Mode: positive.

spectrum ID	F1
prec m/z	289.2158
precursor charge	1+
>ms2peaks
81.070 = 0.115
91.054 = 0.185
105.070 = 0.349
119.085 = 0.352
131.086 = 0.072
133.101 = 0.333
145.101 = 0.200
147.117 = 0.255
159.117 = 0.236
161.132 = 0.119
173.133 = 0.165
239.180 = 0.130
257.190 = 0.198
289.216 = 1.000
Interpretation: Ion formula C19H29O2+; adduct and structure open. Confidence 1.00. Eluted at 5.2 min.
Peak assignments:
  289.216 precursor
  257.190 C18H25O+
  239.180 C18H23+
  173.133 C13H17+
  161.132 C12H17+
  159.117 C12H15+
  147.117 C11H15+
  145.101 C11H13+
  133.101 C10H13+
  131.086 C10H11+
  119.085 C9H11+
  105.070 C8H9+
  91.054 C7H7+
  81.070 C6H9+

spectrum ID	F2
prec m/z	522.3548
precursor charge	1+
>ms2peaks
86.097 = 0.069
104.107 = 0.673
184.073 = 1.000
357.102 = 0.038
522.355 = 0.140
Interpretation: Ion formula C26H53NO7P+; adduct and structure open. Confidence 1.00. Eluted at 5.2 min.
Peak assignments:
  522.355 precursor
  184.073 C5H15NO4P+
  104.107 C5H14NO+
  86.097 C5H12N+

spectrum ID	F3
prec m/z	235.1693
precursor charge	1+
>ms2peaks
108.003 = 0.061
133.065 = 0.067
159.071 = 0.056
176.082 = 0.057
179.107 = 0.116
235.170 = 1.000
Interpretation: Ion formula C15H23O2+; adduct and structure open. Confidence 0.94. Eluted at 5.2 min.
Ranked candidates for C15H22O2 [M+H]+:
  3,5-Ditert-butyl-4-hydroxybenzaldehyde, CC(C)(C)c1cc(C=O)cc(C(C)(C)C)c1O (0.32)
  not listed (0.68)
Peak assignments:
  235.170 precursor
  179.107 C11H15O2+
  133.065 C9H9O+

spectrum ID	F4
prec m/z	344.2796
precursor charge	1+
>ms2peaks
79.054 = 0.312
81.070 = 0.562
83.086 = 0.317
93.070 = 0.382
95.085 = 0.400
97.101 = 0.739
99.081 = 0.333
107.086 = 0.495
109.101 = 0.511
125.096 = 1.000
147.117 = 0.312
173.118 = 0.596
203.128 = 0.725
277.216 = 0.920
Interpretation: Ion formula C19H38NO4+; adduct and structure open. Class: Fatty Acyls. Confidence 0.97. Eluted at 5.2 min.
Peak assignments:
  277.216 C18H29O2+
  203.128 C10H19O4+
  173.118 C9H17O3+
  147.117 C11H15+
  125.096 C8H13O+
  109.101 C8H13+
  107.086 C8H11+
  99.081 C6H11O+
  97.101 C7H13+
  95.085 C7H11+
  93.070 C7H9+
  83.086 C6H11+
  81.070 C6H9+
  79.054 C6H7+

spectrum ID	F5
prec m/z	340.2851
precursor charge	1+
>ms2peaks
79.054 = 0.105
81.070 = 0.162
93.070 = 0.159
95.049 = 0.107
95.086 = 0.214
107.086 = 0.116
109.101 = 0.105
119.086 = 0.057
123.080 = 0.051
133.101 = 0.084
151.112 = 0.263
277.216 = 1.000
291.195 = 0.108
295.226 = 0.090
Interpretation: Ion formula C20H38NO3+; adduct and structure open. Confidence 1.00. Eluted at 5.3 min.
Peak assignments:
  295.226 C18H31O3+
  277.216 C18H29O2+
  151.112 C10H15O+
  133.101 C10H13+
  123.080 C8H11O+
  119.086 C9H11+
  109.101 C8H13+
  107.086 C8H11+
  95.086 C7H11+
  95.049 C6H7O+
  93.070 C7H9+
  81.070 C6H9+
  79.054 C6H7+

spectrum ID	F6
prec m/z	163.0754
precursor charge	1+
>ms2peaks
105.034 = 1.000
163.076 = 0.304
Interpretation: Likely formula C10H10O2 ([M+H]+, ion C10H11O2+). Confidence 0.97. Eluted at 5.3 min.
Ranked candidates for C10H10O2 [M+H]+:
  Allyl benzoate, C=CCOC(=O)c1ccccc1 (0.37)
  Benzoylacetone, CC(=O)CC(=O)c1ccccc1 (0.19)
  1-(7-methoxycyclohepta-1,3,4,6-tetraen-1-yl)ethanone, COC1=CC=C=CC=C1C(C)=O (0.15)
  not listed (0.29)
Peak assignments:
  163.076 precursor
  105.034 C7H5O+

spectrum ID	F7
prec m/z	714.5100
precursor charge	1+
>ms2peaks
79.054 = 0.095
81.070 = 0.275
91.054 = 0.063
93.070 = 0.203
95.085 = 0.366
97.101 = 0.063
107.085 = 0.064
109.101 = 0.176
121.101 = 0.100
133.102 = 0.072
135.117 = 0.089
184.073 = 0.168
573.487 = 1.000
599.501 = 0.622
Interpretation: Ion formula C39H73NO8P+; adduct and structure open. Class: Glycerophospholipids. Confidence 1.00. Eluted at 5.4 min.
Peak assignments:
  573.487 C37H65O4+
  184.073 C5H15NO4P+
  135.117 C10H15+
  133.102 C10H13+
  121.101 C9H13+
  109.101 C8H13+
  107.085 C8H11+
  97.101 C7H13+
  95.085 C7H11+
  93.070 C7H9+
  91.054 C7H7+
  81.070 C6H9+
  79.054 C6H7+

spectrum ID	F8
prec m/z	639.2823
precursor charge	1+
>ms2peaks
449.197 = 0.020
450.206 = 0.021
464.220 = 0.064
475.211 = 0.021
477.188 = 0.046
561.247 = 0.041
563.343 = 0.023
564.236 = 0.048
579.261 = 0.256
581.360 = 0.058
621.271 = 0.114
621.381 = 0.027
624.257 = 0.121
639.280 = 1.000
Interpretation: Likely formula C36H38N4O7 ([M+H]+, ion C36H39N4O7+). Class: Tetrapyrroles and derivatives. Confidence 0.91. Eluted at 5.4 min.
Peak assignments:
  639.280 precursor
  624.257 C35H36N4O7+•
  621.271 C36H37N4O6+
  579.261 C34H35N4O5+
  564.236 C33H32N4O5+•
  561.247 C31H35N3O7+•
  477.188 C26H27N3O6+•
  475.211 C29H31O6+
  450.206 C30H28NO3+

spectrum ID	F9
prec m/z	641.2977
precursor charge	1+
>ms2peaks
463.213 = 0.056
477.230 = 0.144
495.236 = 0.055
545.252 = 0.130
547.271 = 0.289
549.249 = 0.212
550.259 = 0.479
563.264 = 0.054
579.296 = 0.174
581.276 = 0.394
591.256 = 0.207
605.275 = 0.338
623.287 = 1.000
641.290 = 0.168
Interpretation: Likely formula C36H40N4O7 ([M+H]+, ion C36H41N4O7+). Confidence 0.95. Eluted at 5.5 min.
Peak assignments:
  641.290 precursor
  623.287 C36H39N4O6+
  605.275 C36H37N4O5+
  581.276 C34H37N4O5+
  579.296 C35H39N4O4+
  563.264 C34H35N4O4+
  550.259 C35H36NO5+
  549.249 C33H33N4O4+

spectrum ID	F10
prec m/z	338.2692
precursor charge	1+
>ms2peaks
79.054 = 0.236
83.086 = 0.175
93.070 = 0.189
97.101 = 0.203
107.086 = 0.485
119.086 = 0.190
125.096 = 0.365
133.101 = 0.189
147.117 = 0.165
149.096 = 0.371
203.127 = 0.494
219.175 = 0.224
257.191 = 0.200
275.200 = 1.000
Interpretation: Ion formula C20H36NO3+; adduct and structure open. Confidence 0.99. Eluted at 5.5 min.
Peak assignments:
  275.200 C18H27O2+
  257.191 C18H25O+
  219.175 C15H23O+
  149.096 C10H13O+
  147.117 C11H15+
  133.101 C10H13+
  125.096 C8H13O+
  119.086 C9H11+
  107.086 C8H11+
  97.101 C7H13+
  93.070 C7H9+
  83.086 C6H11+
  79.054 C6H7+

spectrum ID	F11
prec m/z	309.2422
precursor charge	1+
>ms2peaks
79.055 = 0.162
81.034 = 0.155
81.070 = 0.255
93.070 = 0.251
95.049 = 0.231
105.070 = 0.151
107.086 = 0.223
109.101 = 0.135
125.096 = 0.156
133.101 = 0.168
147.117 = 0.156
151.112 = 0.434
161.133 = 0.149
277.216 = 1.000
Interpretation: Ion formula C19H33O3+; adduct and structure open. Confidence 1.00. Eluted at 5.6 min.
Peak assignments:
  277.216 C18H29O2+
  161.133 C12H17+
  151.112 C10H15O+
  147.117 C11H15+
  133.101 C10H13+
  125.096 C8H13O+
  109.101 C8H13+
  107.086 C8H11+
  105.070 C8H9+
  95.049 C6H7O+
  93.070 C7H9+
  81.070 C6H9+
  81.034 C5H5O+
  79.055 C6H7+

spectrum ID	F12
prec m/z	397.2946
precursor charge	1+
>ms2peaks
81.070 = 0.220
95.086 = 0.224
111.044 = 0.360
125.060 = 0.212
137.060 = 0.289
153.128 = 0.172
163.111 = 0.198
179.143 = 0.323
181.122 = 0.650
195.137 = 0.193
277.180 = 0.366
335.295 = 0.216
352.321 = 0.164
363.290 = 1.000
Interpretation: Formula only (level 4): C23H40O5, [M+H]+. Eluted at 5.6 min.
Peak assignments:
  335.295 C22H39O2+
  195.137 C12H19O2+
  181.122 C11H17O2+
  179.143 C12H19O+
  163.111 C11H15O+
  153.128 C10H17O+
  137.060 C8H9O2+
  125.060 C7H9O2+
  111.044 C6H7O2+
  95.086 C7H11+
  81.070 C6H9+

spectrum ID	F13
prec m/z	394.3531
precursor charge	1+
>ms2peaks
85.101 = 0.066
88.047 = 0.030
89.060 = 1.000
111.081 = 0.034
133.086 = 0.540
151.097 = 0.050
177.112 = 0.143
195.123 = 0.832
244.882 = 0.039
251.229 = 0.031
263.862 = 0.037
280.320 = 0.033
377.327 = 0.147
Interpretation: Likely formula C21H44O5 ([M+NH4]+, ion C21H48NO5+). Confidence 0.97. Eluted at 5.6 min.
Ranked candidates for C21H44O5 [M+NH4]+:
  2-[2-[2-(2-tridecoxyethoxy)ethoxy]ethoxy]ethanol, CCCCCCCCCCCCCOCCOCCOCCOCCO (0.13)
  2-[2-[2-(2-tridecan-7-yloxyethoxy)ethoxy]ethoxy]ethanol, CCCCCCC(CCCCCC)OCCOCCOCCOCCO (0.06)
  CCCCCCCCCCCC(C)OCCOCCOCCOCCO (in silico) (0.04)
  not listed (0.77)
Peak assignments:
  377.327 C21H45O5+
  195.123 C8H19O5+
  151.097 C6H15O4+
  85.101 C6H13+

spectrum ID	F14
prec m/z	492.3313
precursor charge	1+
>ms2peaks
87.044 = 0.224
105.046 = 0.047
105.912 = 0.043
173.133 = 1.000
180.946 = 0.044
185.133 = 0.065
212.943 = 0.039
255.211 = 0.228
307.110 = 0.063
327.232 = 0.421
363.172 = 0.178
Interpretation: Likely formula C28H42O6 ([M+NH4]+, ion C28H46NO6+). Confidence 0.98. Eluted at 5.6 min.
Ranked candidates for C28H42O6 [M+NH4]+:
  CC(=O)OCCOCCOCCOC(=O)C1(C)CCCC2(C)c3ccc(C(C)C)cc3CCC12 (in silico) (0.23)
  not listed (0.77)
Peak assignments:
  327.232 C22H31O2+
  255.211 C19H27+
  185.133 C14H17+
  173.133 C13H17+
  87.044 C4H7O2+

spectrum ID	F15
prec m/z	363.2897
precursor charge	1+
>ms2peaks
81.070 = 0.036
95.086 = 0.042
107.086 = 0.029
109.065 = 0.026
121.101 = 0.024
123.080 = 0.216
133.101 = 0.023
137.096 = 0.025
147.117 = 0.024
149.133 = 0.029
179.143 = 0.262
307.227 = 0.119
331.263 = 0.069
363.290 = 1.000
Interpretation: Ion formula C23H39O3+; adduct and structure open. Confidence 0.96. Eluted at 5.7 min.
Peak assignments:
  363.290 precursor
  331.263 C22H35O2+
  307.227 C19H31O3+
  179.143 C12H19O+
  149.133 C11H17+
  147.117 C11H15+
  137.096 C9H13O+
  133.101 C10H13+
  123.080 C8H11O+
  121.101 C9H13+
  109.065 C7H9O+
  107.086 C8H11+
  95.086 C7H11+
  81.070 C6H9+

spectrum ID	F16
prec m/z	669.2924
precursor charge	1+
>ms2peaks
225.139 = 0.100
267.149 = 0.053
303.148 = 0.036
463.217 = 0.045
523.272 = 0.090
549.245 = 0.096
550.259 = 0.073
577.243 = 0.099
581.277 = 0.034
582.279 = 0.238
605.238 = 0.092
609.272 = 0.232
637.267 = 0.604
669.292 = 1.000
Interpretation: Likely formula C37H40N4O8 ([M+H]+, ion C37H41N4O8+). Confidence 0.96. Eluted at 5.8 min.
Ranked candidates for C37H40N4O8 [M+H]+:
  CCC1=C(C)C2=Cc3[nH]c(c(C)c3C(C)=O)C=C3N=C(C(=C(O)C(=O)OC)C4=NC(=CC1=N2)C(C)=C4C(=O)OC)C(CCC(=O)OC)C3C (0.30)
  not listed (0.70)
Peak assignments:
  669.292 precursor
  637.267 C36H37N4O7+
  609.272 C35H37N4O6+
  605.238 C35H33N4O6+
  581.277 C34H37N4O5+
  577.243 C34H33N4O5+
  550.259 C35H36NO5+
  523.272 C34H37NO4+•
  463.217 C34H27N2+
  303.148 C20H19N2O+
  267.149 C17H19N2O+
  225.139 C15H17N2+

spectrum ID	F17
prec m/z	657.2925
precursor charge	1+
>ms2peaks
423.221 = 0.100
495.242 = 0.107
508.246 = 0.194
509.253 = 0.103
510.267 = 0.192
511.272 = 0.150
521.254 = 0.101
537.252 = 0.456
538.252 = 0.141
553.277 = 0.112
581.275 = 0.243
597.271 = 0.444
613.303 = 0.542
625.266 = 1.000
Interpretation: Likely formula C36H40N4O8 ([M+H]+, ion C36H41N4O8+). Class: Tetrapyrroles and derivatives. Confidence 0.93. Eluted at 5.8 min.
Peak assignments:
  625.266 C35H37N4O7+
  613.303 C35H41N4O6+
  597.271 C34H37N4O6+
  581.275 C34H37N4O5+
  537.252 C34H35NO5+•
  511.272 C33H37NO4+•
  495.242 C35H31N2O+

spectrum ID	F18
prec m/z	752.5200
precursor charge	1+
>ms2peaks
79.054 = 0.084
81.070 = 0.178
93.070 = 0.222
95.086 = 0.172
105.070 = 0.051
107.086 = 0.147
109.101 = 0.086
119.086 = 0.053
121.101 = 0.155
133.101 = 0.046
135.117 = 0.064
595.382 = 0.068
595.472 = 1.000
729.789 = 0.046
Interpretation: Ion formula C42H75NO8P+; adduct and structure open. Confidence 0.91. Eluted at 6.4 min.
Peak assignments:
  595.472 C39H63O4+
  135.117 C10H15+
  133.101 C10H13+
  121.101 C9H13+
  119.086 C9H11+
  109.101 C8H13+
  107.086 C8H11+
  105.070 C8H9+
  95.086 C7H11+
  93.070 C7H9+
  81.070 C6H9+
  79.054 C6H7+

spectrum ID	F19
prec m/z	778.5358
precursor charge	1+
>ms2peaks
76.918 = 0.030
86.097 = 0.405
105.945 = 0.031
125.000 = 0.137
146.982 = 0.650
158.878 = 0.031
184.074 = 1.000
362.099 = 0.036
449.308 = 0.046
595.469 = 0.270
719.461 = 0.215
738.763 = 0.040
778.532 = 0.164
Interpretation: Ion formula C42H78NNaO8P+; adduct and structure open. Confidence 0.97. Eluted at 7.7 min.
Peak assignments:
  778.532 precursor
  719.461 C39H69NaO8P+
  146.982 C2H5NaO4P+
  86.097 C5H12N+

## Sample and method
Sample origin: Cucumis melo
Acquired on: q-exactive
Run details: treatment: untreated seeds (control); material: stem; time: 45 days plant
Title: Bacterized plants 2 - control and 3610
Tags: Bacillus, melon
Accession: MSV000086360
